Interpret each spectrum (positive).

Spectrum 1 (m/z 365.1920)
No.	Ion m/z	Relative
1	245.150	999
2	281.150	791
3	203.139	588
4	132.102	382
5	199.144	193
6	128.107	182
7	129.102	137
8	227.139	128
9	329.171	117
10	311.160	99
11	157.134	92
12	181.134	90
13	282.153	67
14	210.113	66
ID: Likely formula C15H28N2O8 ([M+H]+, ion C15H29N2O8+). Retention 77 s.

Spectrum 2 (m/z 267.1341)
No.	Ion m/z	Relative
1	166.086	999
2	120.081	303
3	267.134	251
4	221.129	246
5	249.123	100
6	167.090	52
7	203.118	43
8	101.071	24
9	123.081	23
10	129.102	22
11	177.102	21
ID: Composition C13H19N2O4+; not identified further. Class: Carboxylic acids and derivatives. Retention 60 s.

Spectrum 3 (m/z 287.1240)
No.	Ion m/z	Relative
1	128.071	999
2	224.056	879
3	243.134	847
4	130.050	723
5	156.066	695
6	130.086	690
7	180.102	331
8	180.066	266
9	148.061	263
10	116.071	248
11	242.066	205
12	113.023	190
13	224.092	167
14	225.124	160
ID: Composition C12H19N2O6+; not identified further. Class: Carboxylic acids and derivatives. Retention 41 s.

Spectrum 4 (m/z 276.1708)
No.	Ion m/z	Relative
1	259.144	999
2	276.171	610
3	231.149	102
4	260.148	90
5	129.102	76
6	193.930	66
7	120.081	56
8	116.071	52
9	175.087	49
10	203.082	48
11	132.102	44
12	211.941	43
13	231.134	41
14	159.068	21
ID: Composition C15H22N3O2+; not identified further. Class: Carboxylic acids and derivatives. Retention 62 s.
Candidates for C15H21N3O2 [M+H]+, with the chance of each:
- 3-(4-aminobutyl)-6-benzylpiperazine-2,5-dione, NCCCCC1NC(=O)C(Cc2ccccc2)NC1=O: 39%
- not listed: 61%

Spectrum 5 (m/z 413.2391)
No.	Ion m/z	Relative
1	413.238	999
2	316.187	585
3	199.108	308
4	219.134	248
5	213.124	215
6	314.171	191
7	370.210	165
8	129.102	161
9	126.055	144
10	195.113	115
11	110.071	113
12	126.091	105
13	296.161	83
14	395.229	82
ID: Likely formula C19H32N4O6 ([M+H]+, ion C19H33N4O6+). Class: Polypeptides. Retention 83 s.
Candidates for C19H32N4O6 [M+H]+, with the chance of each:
- CC(C)C(NC(=O)C(NC(=O)C1CCCN1C(=O)C1CCCN1)C(C)O)C(=O)O (in silico): 20%
- not listed: 80%

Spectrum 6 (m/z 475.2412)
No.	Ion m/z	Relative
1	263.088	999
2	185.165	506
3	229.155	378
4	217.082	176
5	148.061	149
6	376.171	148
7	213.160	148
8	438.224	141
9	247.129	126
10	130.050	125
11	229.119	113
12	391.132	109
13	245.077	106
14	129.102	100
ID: Likely formula C20H34N4O9 ([M+H]+, ion C20H35N4O9+). Class: Polypeptides. Retention 47 s.

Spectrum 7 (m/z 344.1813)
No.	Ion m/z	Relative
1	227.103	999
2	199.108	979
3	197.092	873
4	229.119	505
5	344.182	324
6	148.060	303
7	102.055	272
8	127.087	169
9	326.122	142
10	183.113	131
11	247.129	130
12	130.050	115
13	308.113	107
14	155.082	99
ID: Likely formula C15H25N3O6 ([M+H]+, ion C15H26N3O6+). Class: Carboxylic acids and derivatives. Retention 45 s.
Candidates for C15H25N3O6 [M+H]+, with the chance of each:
- Pro-Glu-Val, CC(C)C(NC(=O)C(CCC(=O)O)NC(=O)C1CCCN1)C(=O)O: 43%
- not listed: 57%

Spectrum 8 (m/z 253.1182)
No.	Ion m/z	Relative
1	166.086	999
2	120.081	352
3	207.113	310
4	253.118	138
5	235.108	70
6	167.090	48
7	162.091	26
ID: [M+H]+ of C12H16N2O4. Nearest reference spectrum Ser-phe, NC(CO)C(=O)NC(Cc1ccccc1)C(=O)O; the fit is partial, so an isomer is as likely. Belongs to Organic acids and derivatives / Carboxylic acids and derivatives. Retention 49 s.

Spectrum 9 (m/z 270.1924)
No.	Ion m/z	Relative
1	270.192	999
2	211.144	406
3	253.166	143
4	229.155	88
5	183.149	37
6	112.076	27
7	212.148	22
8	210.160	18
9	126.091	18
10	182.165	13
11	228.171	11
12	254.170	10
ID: Likely formula C12H23N5O2 ([M+H]+, ion C12H24N5O2+). Class: Carboxylic acids and derivatives. Retention 46 s.
Candidates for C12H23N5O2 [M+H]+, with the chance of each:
- cyclo(L-Leu-Arg), CC(C)CC1NC(=O)C(CCCNC(=N)N)NC1=O: 42%
- CCC(C)C1NC(=O)C(CCCNC(=N)N)NC1=O (in silico): 4%
- not listed: 54%

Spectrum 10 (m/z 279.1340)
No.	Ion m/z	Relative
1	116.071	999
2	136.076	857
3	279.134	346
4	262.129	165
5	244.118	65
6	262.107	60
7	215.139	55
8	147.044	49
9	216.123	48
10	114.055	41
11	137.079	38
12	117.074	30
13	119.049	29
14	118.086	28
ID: Likely formula C14H18N2O4 ([M+H]+, ion C14H19N2O4+). Class: Carboxylic acids and derivatives. Retention 40 s.
Candidates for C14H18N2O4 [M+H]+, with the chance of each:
- tyrosyl-proline, NC(Cc1ccc(O)cc1)C(=O)N1CCCC1C(=O)O: 11%
- not listed: 89%

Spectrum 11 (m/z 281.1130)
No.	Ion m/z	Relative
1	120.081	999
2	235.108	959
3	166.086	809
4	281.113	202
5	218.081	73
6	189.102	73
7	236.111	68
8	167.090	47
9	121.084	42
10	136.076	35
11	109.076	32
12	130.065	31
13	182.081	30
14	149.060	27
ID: Level 3: C13H16N2O5 | [M+H]+ | Asp-Phe or isomer | NC(CC(=O)O)C(=O)NC(Cc1ccccc1)C(=O)O. Belongs to Carboxylic acids and derivatives. Retention 74 s.

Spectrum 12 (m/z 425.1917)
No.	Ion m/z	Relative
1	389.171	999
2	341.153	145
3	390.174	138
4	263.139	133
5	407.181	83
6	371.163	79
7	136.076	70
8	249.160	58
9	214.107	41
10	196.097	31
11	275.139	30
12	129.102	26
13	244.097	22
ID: Likely formula C20H28N2O8 ([M+H]+, ion C20H29N2O8+). Class: Carboxylic acids and derivatives. Retention 81 s.
Candidates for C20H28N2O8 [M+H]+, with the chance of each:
- O=C(O)C(Cc1ccccc1)NC(=O)C1CCCN1CC(=O)C(O)C(O)C(O)CO (in silico): 7%
- O=C(O)C(Cc1ccccc1)NC(=O)C1CCCN1CC1(O)OC(CO)C(O)C1O (in silico): 6%
- not listed: 87%

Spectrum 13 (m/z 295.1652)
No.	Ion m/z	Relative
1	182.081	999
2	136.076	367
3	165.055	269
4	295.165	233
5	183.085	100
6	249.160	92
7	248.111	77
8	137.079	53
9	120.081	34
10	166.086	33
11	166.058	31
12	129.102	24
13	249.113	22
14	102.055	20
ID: Composition C15H23N2O4+; not identified further. Class: Carboxylic acids and derivatives. Retention 81 s.

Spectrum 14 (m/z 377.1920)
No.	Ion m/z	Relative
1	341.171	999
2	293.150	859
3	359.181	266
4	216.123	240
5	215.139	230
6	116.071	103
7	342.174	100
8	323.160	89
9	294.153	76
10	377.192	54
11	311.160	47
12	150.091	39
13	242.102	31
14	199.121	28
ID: Likely formula C16H28N2O8 ([M+H]+, ion C16H29N2O8+). Class: Carboxylic acids and derivatives. Retention 36 s.
Candidates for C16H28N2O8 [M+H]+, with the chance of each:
- CC(C)C(NCC(=O)C(O)C(O)C(O)CO)C(=O)N1CCCC1C(=O)O (in silico): 12%
- not listed: 88%

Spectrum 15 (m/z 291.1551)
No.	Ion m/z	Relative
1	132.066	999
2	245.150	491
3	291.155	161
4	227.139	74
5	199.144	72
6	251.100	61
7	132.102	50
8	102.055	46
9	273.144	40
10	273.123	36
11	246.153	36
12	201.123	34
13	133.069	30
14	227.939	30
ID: Likely formula C12H22N2O6 ([M+H]+, ion C12H23N2O6+). Class: Carboxylic acids and derivatives. Retention 55 s.

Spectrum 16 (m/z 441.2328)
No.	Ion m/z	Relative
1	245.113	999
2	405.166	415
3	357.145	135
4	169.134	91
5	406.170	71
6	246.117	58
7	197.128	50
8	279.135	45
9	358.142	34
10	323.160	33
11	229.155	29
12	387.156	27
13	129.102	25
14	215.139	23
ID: Likely formula C20H32N4O7 ([M+H]+, ion C20H33N4O7+). Class: Polypeptides. Retention 45 s.
Candidates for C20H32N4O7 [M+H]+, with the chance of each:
- CC(C)C(NC(=O)C1CCCN1)C(=O)N1CCCC1C(=O)NC(CCC(=O)O)C(=O)O (in silico): 14%
- not listed: 86%

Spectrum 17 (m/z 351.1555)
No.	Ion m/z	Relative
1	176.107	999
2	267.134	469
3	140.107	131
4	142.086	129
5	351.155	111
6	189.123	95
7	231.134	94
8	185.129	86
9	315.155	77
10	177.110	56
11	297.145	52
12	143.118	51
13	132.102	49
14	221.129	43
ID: Likely formula C17H22N2O6 ([M+H]+, ion C17H23N2O6+). Class: Carboxylic acids and derivatives. Retention 47 s.

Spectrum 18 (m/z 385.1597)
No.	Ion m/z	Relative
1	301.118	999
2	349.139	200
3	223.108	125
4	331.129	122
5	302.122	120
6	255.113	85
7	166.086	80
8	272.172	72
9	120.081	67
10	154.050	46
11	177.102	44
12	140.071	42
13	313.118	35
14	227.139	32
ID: Likely formula C17H24N2O8 ([M+H]+, ion C17H25N2O8+). Class: Carboxylic acids and derivatives. Retention 50 s.
Candidates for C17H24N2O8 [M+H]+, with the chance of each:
- O=C(CNCC(=O)C(O)C(O)C(O)CO)NC(Cc1ccccc1)C(=O)O (in silico): 11%
- not listed: 89%

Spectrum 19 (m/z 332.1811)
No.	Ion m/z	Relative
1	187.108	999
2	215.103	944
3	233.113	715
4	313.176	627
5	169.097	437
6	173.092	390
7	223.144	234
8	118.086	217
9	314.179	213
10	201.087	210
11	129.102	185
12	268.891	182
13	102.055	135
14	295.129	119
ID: Likely formula C14H25N3O6 ([M+H]+, ion C14H26N3O6+). Retention 71 s.

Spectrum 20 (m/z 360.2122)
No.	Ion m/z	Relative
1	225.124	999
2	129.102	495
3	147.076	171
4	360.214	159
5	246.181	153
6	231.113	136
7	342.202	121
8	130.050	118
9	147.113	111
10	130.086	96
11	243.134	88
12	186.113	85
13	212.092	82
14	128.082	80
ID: Likely formula C16H29N3O6 ([M+H]+, ion C16H30N3O6+). Retention 70 s.

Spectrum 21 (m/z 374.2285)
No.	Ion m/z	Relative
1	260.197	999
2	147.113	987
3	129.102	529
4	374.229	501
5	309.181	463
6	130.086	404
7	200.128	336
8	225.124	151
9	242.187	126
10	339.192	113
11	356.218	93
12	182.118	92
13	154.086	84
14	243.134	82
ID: Likely formula C17H31N3O6 ([M+H]+, ion C17H32N3O6+). Retention 78 s.

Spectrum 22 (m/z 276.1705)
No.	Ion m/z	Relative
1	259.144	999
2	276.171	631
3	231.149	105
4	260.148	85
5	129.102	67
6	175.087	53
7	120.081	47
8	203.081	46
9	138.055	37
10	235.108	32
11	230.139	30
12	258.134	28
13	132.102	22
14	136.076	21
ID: Likely formula C15H21N3O2 ([M+H]+, ion C15H22N3O2+). Class: Carboxylic acids and derivatives. Retention 38 s.
Candidates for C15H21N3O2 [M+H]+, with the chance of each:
- 3-(4-aminobutyl)-6-benzylpiperazine-2,5-dione, NCCCCC1NC(=O)C(Cc2ccccc2)NC1=O: 39%
- not listed: 61%

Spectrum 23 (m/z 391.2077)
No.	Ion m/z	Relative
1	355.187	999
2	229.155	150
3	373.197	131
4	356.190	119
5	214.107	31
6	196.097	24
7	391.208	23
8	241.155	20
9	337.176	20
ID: Likely formula C17H30N2O8 ([M+H]+, ion C17H31N2O8+). Class: Carboxylic acids and derivatives. Retention 37 s.
Candidates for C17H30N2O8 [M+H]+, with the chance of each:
- CC(C)CC(NC(=O)C1CCCN1CC(=O)C(O)C(O)C(O)CO)C(=O)O (in silico): 11%
- CCC(C)C(NC(=O)C1CCCN1CC(=O)C(O)C(O)C(O)CO)C(=O)O (in silico): 3%
- not listed: 86%

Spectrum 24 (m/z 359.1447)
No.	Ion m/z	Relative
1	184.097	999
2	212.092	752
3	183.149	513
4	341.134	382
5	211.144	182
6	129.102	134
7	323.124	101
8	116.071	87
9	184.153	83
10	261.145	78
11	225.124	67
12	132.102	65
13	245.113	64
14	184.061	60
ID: Likely formula C15H22N2O8 ([M+H]+, ion C15H23N2O8+). Class: Carboxylic acids and derivatives. Retention 82 s.

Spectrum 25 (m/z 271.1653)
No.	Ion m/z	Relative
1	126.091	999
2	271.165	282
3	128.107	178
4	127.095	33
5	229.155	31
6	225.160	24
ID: Likely formula C13H22N2O4 ([M+H]+, ion C13H23N2O4+). Class: Carboxylic acids and derivatives. Retention 37 s.

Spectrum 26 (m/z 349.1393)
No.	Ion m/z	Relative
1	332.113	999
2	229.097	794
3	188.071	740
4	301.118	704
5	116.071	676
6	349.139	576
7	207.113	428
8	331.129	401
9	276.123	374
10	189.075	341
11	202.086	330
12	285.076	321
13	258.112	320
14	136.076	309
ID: Composition C17H21N2O6+; not identified further. Retention 51 s.

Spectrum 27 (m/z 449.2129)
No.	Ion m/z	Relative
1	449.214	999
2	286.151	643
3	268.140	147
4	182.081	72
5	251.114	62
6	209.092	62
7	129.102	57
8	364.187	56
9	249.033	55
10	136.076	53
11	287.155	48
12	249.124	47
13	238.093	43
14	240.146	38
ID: Likely formula C20H28N6O6 ([M+H]+, ion C20H29N6O6+). Retention 54 s.

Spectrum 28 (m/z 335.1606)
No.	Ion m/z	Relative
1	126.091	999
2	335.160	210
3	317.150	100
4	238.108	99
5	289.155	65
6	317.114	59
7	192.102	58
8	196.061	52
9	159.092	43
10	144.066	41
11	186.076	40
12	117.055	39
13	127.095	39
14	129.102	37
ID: Likely formula C17H22N2O5 ([M+H]+, ion C17H23N2O5+). Retention 62 s.

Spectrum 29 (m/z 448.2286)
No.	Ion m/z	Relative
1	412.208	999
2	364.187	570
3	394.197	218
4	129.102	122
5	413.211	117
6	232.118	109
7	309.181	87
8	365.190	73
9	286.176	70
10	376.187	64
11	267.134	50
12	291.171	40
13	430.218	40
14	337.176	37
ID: Likely formula C19H33N3O9 ([M+H]+, ion C19H34N3O9+). Class: Carboxylic acids and derivatives. Retention 72 s.

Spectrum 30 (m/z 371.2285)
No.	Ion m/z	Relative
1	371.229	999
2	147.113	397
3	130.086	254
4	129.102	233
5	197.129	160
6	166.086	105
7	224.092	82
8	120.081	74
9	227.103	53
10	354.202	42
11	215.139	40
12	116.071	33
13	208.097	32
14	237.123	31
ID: Likely formula C17H30N4O5 ([M+H]+, ion C17H31N4O5+). Retention 39 s.
Candidates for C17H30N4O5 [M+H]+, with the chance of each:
- Pyroglutamylisoleucyllysine, CCC(C)C(NC(=O)C1CCC(=O)N1)C(=O)NC(CCCCN)C(=O)O: 24%
- PyroGlu-Leu-Lys, CC(C)CC(NC(=O)C1CCC(=O)N1)C(=O)NC(CCCCN)C(=O)O: 18%
- not listed: 58%

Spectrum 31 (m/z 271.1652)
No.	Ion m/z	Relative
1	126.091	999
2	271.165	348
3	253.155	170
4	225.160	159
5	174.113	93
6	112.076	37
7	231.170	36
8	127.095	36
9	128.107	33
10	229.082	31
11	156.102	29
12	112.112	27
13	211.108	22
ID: Likely formula C13H22N2O4 ([M+H]+, ion C13H23N2O4+). Class: Carboxylic acids and derivatives. Retention 72 s.

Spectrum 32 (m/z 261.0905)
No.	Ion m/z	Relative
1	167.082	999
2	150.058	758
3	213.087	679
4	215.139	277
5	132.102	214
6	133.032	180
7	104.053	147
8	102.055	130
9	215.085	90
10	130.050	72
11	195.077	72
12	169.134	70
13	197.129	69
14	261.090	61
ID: Likely formula C10H16N2O4S ([M+H]+, ion C10H17N2O4S+). Class: Carboxylic acids and derivatives. Retention 66 s.

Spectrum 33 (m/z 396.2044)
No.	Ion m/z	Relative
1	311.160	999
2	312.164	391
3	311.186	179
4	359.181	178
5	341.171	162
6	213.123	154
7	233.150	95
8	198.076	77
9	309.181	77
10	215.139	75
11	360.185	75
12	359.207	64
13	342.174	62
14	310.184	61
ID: Not annotated. Retention 45 s.

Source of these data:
Sample origin: Bacillus sp. YR335
Mass spectrometer: Q Exactive
Sample metadata: medium: R2A; method: C18 reverse phase, positive mode, Q Exactive; extract: methanol-water (1:1); material: culture supernatant; strain: Bacillus sp. YR335
Title: Populus trees 153 microbial isolates
